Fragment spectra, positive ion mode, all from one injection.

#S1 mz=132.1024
Major (above 50% of base peak): 132.102 [precursor], 86.097 [C5H12N+ (loss of CH2O2)]. Minor (below 15%): 87.099.
Identity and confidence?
C6H14NO2+; most likely C6H13NO2 as [M+H]+. No structure assigned. Estimated probability 0.99. RT 21 s.
Structure candidates for C6H13NO2 [M+H]+, most likely first: 2-(propylamino)propanoic acid, CCCNC(C)C(=O)O 0.10; Leucine, CC(C)CC(N)C(=O)O 0.09; other 0.81

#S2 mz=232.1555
Major (above 50% of base peak): 232.155 [precursor]. Moderate (15-50%): 85.028 [C4H5O2+ (loss of C7H17NO2)]. Minor (below 15%): 173.081 [C8H13O4+ (loss of C3H9N)], 144.097, 218.142, 223.059, 86.035, 84.897, 162.967, 125.979, 154.965, 174.084, 157.077, 184.956, 185.083, 140.967, 162.116, 176.975.
Annotation?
Ion formula C11H22NO4+; adduct and structure open. Estimated probability 0.98. RT 90 s.

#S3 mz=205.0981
Major (above 50% of base peak): 188.071 [C11H10NO2+ (loss of NH3)]. Moderate (15-50%): 205.098 [precursor], 146.061 [C9H8NO+ (loss of C2H5NO)]. Minor (below 15%): 189.075, 118.066 [C8H8N+ (loss of C3H5NO2)], 144.082 [C10H10N+ (loss of CH3NO2)], 159.093 [C10H11N2+ (loss of CH2O2)].
Best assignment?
Putatively Tryptophan (C11H12N2O2, [M+H]+): NC(Cc1c[nH]c2ccccc12)C(=O)O Alternative with the same formula: O=C(O)CNCc1c[nH]c2ccccc12. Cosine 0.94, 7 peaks. RT 94 s.

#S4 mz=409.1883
Major (above 50% of base peak): 188.071 [C11H10NO2+], 205.099 [C11H13N2O2+]. Moderate (15-50%): 146.062. Minor (below 15%): 189.078 [C9H9N4O+], 206.101, 203.082 [C11H11N2O2+], 118.063, 227.105 [C10H15N2O4+ (loss of C12H10N2)], 132.082, 171.071, 391.351, 144.081, 170.066, 133.998, 208.007, 383.461.
Identity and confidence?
Ion formula C22H25N4O4+; adduct and structure open. Estimated probability 0.99. RT 95 s.

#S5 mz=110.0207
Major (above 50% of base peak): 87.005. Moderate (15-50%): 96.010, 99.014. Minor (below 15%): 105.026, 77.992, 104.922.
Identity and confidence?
No annotation. RT 97 s.

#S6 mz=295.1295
Major (above 50% of base peak): 120.082 [C8H10N+ (loss of C6H9NO5)], 166.086 [C9H12NO2+ (loss of C5H7NO3)]. Moderate (15-50%): 295.128 [precursor]. Minor (below 15%): 84.045 [C4H6NO+], 130.052, 196.040, 241.044, 186.093 [C12H12NO+ (loss of C2H7NO4)], 167.092, 145.165, 278.110, 232.096 [C13H14NO3+ (loss of CH5NO2)], 264.161, 272.922, 118.065, 110.062, 279.234, 121.077.
Which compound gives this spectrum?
Level 3: C14H18N2O5 | [M+H]+ | Glutamylphenylalanine or isomer | O=C(CCC(N)C(=O)O)NC(Cc1ccccc1)C(=O)O. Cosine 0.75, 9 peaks. RT 99 s.

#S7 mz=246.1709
Major (above 50% of base peak): 246.171 [precursor]. Moderate (15-50%): 85.030 [C4H5O2+ (loss of C8H19NO2)], 187.096 [C9H15O4+ (loss of C3H9N)]. Minor (below 15%): 149.061, 86.032, 107.038, 240.041, 179.921, 150.061, 150.952, 85.062, 86.098 [C5H12N+ (loss of C7H12O4)], 121.062, 176.986, 190.963, 229.015, 200.979, 228.157.
What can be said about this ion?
Ion formula C12H24NO4+; adduct and structure open. Estimated probability 0.96. RT 102 s.

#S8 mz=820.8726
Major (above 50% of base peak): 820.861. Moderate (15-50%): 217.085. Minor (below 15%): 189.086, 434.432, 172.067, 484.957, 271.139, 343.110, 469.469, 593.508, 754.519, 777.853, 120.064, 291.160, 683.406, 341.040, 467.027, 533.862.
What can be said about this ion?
Unassigned. RT 114 s.

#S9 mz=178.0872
Major (above 50% of base peak): 132.082 [C9H10N+ (loss of CH2O2)], 178.085 [precursor]. Moderate (15-50%): 150.016. Minor (below 15%): 106.066 [C7H8N+ (loss of C3H4O2)], 83.021, 163.136, 117.063, 132.016, 143.977, 167.018, 151.017, 158.996, 146.981, 149.940.
What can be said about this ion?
C10H12NO2+; most likely C10H11NO2 as [M+H]+. No structure assigned. Estimated probability 0.91. RT 126 s.

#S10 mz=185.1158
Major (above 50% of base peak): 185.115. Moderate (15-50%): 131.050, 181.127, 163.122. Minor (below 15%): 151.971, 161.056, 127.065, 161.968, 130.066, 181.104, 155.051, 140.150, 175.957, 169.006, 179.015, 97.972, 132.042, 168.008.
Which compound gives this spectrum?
Unassigned. RT 127 s.

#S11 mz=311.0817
Major (above 50% of base peak): 311.082 [precursor]. Moderate (15-50%): 156.078 [C6H10N3O2+ (loss of C6H5NO2S)], 156.012 [C6H6NO2S+ (loss of C6H9N3O2)]. Minor (below 15%): 245.104 [C12H13N4O2+ (loss of H2O2S)], 108.045 [C6H6NO+], 218.024 [C6H8N3O4S+ (loss of C6H7N)], 157.080, 92.050 [C6H6N+], 154.062 [C6H8N3O2+ (loss of C6H7NO2S)], 173.058, 155.070, 157.017, 230.081, 236.034, 141.054.
Best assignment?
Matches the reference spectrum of Sulfadimethoxine. Formula C12H14N4O4S, ion [M+H]+, structure COc1cc(NS(=O)(=O)c2ccc(N)cc2)nc(OC)n1. Ambiguous: Sulfadoxine (COc1ncnc(NS(=O)(=O)c2ccc(N)cc2)c1OC) fits too. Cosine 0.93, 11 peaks. RT 140 s.

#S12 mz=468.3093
Major (above 50% of base peak): 468.309 [precursor]. Moderate (15-50%): 184.073 [C5H15NO4P+], 104.107 [C5H14NO+]. Minor (below 15%): 258.110 [C8H21NO6P+], 185.077, 203.095, 410.440, 450.299 [C22H45NO6P+ (loss of H2O)], 125.002, 421.963, 314.975, 184.013, 423.974, 225.124 [C9H22O4P+], 334.098, 436.054, 226.988, 251.963.
Best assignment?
Fragments are those of a lysophosphatidylcholine. Mass fits LPC 14:0, C22H46NO7P, as [M+H]+. RT 207 s.

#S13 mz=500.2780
Major (above 50% of base peak): 500.274 [precursor], 359.256. Moderate (15-50%): 482.264, 139.106, 191.107 [C12H15O2+]. Minor (below 15%): 314.237, 480.051, 199.156, 354.816, 441.985, 115.058, 314.984, 433.913, 341.858, 457.250, 289.070, 291.081, 391.031.
Best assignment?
LPE 20:5, C25H42NO7P, [M+H]+; lysophosphatidylethanolamine by its class-specific fragments. RT 210 s.

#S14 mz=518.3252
Major (above 50% of base peak): 518.326 [precursor]. Moderate (15-50%): 184.075, 104.107 [C5H14NO+]. Minor (below 15%): 125.000 [C2H6O4P+], 105.112, 500.316 [C26H47NO6P+ (loss of H2O)], 516.303, 185.075, 258.112, 86.097 [C5H12N+].
Annotation?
[M+H]+ of LPC 18:3, C26H48NO7P (rule-based lipid annotation). RT 215 s.

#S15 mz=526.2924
Major (above 50% of base peak): 385.274 [C25H37O3+ (loss of C2H8NO4P)]. Moderate (15-50%): 386.276, 526.293 [precursor]. Minor (below 15%): 184.072, 186.078 [C8H12NO4+], 79.054 [C6H7+], 385.223, 119.088, 523.354, 157.097, 508.277, 185.077, 159.117 [C12H15+], 147.120, 145.099, 524.294, 95.086, 133.103.
Identity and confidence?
Ion formula C27H45NO7P+; adduct and structure open. Estimated probability 0.99. RT 224 s.

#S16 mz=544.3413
Major (above 50% of base peak): 184.075 [C5H15NO4P+]. Moderate (15-50%): 544.342 [precursor]. Minor (below 15%): 542.320, 185.077, 125.001 [C2H6O4P+].
Which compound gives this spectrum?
C28H51NO7P+; most likely C28H50NO7P as [M+H]+. No structure assigned. Estimated probability 0.97. RT 226 s.

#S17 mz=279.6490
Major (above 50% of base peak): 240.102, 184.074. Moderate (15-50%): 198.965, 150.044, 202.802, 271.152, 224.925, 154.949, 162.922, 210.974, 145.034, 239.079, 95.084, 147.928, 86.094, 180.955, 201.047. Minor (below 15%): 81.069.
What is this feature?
No annotation. RT 226 s.

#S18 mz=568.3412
Major (above 50% of base peak): 184.074 [C5H15NO4P+], 568.341 [precursor]. Minor (below 15%): 185.079, 125.001 [C2H6O4P+], 566.324.
Which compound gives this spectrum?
Ion formula C30H51NO7P+; adduct and structure open. Estimated probability 0.99. RT 227 s.

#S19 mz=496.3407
Major (above 50% of base peak): 184.074 [C5H15NO4P+], 496.341 [precursor]. Minor (below 15%): 185.077, 125.000 [C2H6O4P+].
What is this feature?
Ion formula C24H51NO7P+; adduct and structure open. Estimated probability 0.99. RT 238 s.

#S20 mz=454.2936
Major (above 50% of base peak): 454.293 [precursor], 313.275 [C19H37O3+ (loss of C2H8NO4P)]. Moderate (15-50%): 436.284 [C21H43NO6P+ (loss of H2O)], 314.278. Minor (below 15%): 282.281 [C18H36NO+ (loss of C3H9O6P)], 393.242 [C19H38O6P+ (loss of C2H7NO)], 437.285, 216.064.
What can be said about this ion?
[M+H]+ of LPE 16:0, C21H44NO7P (rule-based lipid annotation). RT 242 s.

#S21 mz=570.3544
Major (above 50% of base peak): 184.074 [C5H15NO4P+], 570.356 [precursor]. Moderate (15-50%): 104.108 [C5H14NO+]. Minor (below 15%): 258.111 [C8H21NO6P+], 568.344, 552.346 [C30H51NO6P+ (loss of H2O)], 185.078, 124.998, 86.096, 166.064.
Identity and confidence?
Lipid: LPC 22:5 (C30H52NO7P, [M+H]+). RT 244 s.

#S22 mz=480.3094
Major (above 50% of base peak): 480.310 [precursor]. Moderate (15-50%): 339.289 [C21H39O3+ (loss of C2H8NO4P)], 462.294. Minor (below 15%): 340.291, 419.260 [C21H40O6P+ (loss of C2H7NO)], 465.775, 308.294 [C20H38NO+ (loss of C3H9O6P)], 124.017 [C2H7NO3P+], 413.925, 155.014, 237.184 [C15H25O2+], 409.274 [C20H42O6P+ (loss of C3H5NO)], 420.253 [C20H39NO6P+ (loss of C3H8O)], 433.888, 319.099, 340.255, 215.869, 338.819.
Which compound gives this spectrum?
LPE 18:1, C23H46NO7P, [M+H]+; lysophosphatidylethanolamine by its class-specific fragments. RT 259 s.

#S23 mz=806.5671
Major (above 50% of base peak): 184.074 [C5H15NO4P+]. Moderate (15-50%): 806.570 [precursor]. Minor (below 15%): 185.073, 125.000 [C2H6O4P+], 756.304, 104.105.
What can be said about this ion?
PC 38:6, C46H80NO8P, [M+H]+; phosphatidylcholine by its class-specific fragments. RT 259 s.

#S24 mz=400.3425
Major (above 50% of base peak): 400.344 [precursor]. Moderate (15-50%): 85.028 [C4H5O2+]. Minor (below 15%): 341.273 [C20H37O4+ (loss of C3H9N)], 299.164, 359.189, 199.074, 339.227, 236.028, 329.970, 143.112, 286.922, 329.199, 398.767, 161.853, 184.102, 356.946, 320.710, 347.098.
Identity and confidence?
Level 3: CAR 16:0 | C23H45NO4 | [M+H]+. RT 271 s.

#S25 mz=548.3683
Major (above 50% of base peak): 184.073 [C5H15NO4P+], 548.367 [precursor]. Moderate (15-50%): 104.107 [C5H14NO+]. Minor (below 15%): 312.911, 393.816, 461.875, 96.016, 119.088, 300.949, 361.858, 124.998, 453.953, 480.994, 441.656, 540.331, 389.891, 448.081, 521.871.
Annotation?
[M+H]+ of LPC 20:2, C28H54NO7P (rule-based lipid annotation). RT 281 s.

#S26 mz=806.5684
Major (above 50% of base peak): 184.074 [C5H15NO4P+]. Moderate (15-50%): 806.568 [precursor]. Minor (below 15%): 185.079.
Best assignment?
phosphatidylcholine; PC 38:6; C46H80NO8P; [M+H]+. RT 291 s.

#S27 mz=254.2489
Major (above 50% of base peak): 254.249 [precursor]. Minor (below 15%): 237.223 [C16H29O+ (loss of NH3)], 219.211 [C16H27+ (loss of H2O + NH3)], 83.086 [C6H11+ (loss of C10H21NO)], 135.117 [C10H15+ (loss of C6H17NO)], 121.102 [C9H13+ (loss of C7H19NO)], 114.091 [C6H12NO+ (loss of C10H20)], 123.117 [C9H15+ (loss of C7H17NO)], 97.102 [C7H13+ (loss of C9H19NO)], 97.065 [C6H9O+ (loss of C10H23N)], 139.113 [C9H15O+ (loss of C7H17N)], 128.107 [C7H14NO+ (loss of C9H18)], 238.224, 184.171 [C11H22NO+ (loss of C5H10)], 100.076 [C5H10NO+ (loss of C11H22)], 142.122 [C8H16NO+ (loss of C8H16)], 163.148, 156.138 [C9H18NO+ (loss of C7H14)].
What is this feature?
Ion formula C16H32NO+; adduct and structure open. Estimated probability 0.99. RT 311 s.

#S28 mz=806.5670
Major (above 50% of base peak): 184.074 [C5H15NO4P+]. Moderate (15-50%): 806.572 [precursor]. Minor (below 15%): 185.077, 125.001.
Which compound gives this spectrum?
C46H81NO8P+; most likely C46H80NO8P as [M+H]+. No structure assigned. Estimated probability 0.94. RT 360 s.

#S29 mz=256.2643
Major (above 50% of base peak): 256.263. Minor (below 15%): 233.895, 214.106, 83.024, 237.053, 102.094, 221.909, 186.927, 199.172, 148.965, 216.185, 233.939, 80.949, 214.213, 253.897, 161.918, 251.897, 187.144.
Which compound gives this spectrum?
Unknown. RT 360 s.

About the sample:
Organism: Mus musculus
Instrument: Bruker impact HD (Q-TOF)
Preparation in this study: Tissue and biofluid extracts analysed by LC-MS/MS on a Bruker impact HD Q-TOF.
Study design: Metabolomics of maternal and fetal tissues and biofluids in a mouse maternal immune stimulation (MIA) model at embryonic day 17.5. Dams were injected with saline or poly(I:C), and many organs were sampled to study the fetomaternal metabolome and the microbiome's role.
Run details: time: embryonic day 17.5; treatment: poly(I:C) (maternal immune stimulation); material: serum
Study: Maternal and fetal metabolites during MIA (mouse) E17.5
Keywords: Microbiome, pregnancy, fetomaternal
